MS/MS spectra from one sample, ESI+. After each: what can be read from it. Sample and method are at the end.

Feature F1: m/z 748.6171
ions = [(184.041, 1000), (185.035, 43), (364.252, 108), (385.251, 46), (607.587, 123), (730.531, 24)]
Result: Ion formula C42H87NO7P+; adduct and structure open. Estimated probability 0.97. It comes off at 55.2 min.
Peak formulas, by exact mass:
  185.035: C8H10O3P+

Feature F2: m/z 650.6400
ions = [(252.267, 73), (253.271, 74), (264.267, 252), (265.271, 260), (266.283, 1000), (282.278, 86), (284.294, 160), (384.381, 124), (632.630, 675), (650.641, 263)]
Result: Lipid Cer 42:1;O2 (C42H83NO3, [M+H]+); chains and positions are not fixed. Estimated probability 0.92. It comes off at 59.4 min.
Peak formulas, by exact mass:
  650.641: C42H84NO3+ (precursor)
  632.630: C42H82NO2+
  384.381: C24H50NO2+
  284.294: C18H38NO+
  282.278: C18H36NO+
  266.283: C18H36N+
  264.267: C18H34N+
  252.267: C17H34N+

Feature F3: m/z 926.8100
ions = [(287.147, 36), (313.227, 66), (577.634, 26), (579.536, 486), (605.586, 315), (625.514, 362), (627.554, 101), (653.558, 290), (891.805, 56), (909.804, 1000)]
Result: Ion formula C59H108NO6+; adduct and structure open. Estimated probability 1.00. It comes off at 69.3 min.
Peak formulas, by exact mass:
  627.554: C38H75O6+
  625.514: C41H69O4+
  605.586: C40H77O3+
  579.536: C37H71O4+

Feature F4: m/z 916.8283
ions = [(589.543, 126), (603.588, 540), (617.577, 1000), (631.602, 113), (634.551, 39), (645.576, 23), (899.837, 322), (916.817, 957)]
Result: Ion formula C58H110NO6+; adduct and structure open. Estimated probability 0.96. It comes off at 69.4 min.
Peak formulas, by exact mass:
  916.817: C58H110NO6+ (precursor)
  631.602: C42H79O3+
  617.577: C41H77O3+
  589.543: C35H73O6+

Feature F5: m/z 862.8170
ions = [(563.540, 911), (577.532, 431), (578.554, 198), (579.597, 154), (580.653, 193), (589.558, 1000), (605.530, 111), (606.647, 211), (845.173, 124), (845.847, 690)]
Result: Ion formula C55H108NO5+; adduct and structure open. Estimated probability 0.97. It comes off at 70.8 min.
Peak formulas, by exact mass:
  606.647: C41H84NO+
  589.558: C39H73O3+
  563.540: C37H71O3+

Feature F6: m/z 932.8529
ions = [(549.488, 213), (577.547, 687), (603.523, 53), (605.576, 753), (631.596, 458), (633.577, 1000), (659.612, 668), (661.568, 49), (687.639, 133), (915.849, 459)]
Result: Ion formula C59H114NO6+; adduct and structure open. Class: Glycerolipids. Estimated probability 0.98. It comes off at 71.2 min.
Peak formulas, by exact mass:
  687.639: C42H87O6+
  661.568: C42H77O5+
  659.612: C40H83O6+
  633.577: C41H77O4+
  631.596: C42H79O3+
  577.547: C38H73O3+
  549.488: C35H65O4+

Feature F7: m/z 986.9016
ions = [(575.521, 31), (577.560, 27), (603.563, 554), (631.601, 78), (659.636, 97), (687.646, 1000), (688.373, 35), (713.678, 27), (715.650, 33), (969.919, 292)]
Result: Best ion formula, uncertain: C63H120NO6+. It comes off at 72.2 min.
Peak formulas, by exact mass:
  687.646: C42H87O6+
  659.636: C44H83O3+
  631.601: C42H79O3+
  603.563: C40H75O3+

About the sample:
Source: Homo sapiens
Acquired on: LTQ Orbitrap Velos
Preparation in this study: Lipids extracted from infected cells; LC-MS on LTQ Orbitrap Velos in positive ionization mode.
Dose: MOI 5
Material: cells
Method: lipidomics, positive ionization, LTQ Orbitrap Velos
Time: 36 h post-infection
Treatment: icSARS-CoV delta ORF6 mutant infection
Strain: 2B4
Study: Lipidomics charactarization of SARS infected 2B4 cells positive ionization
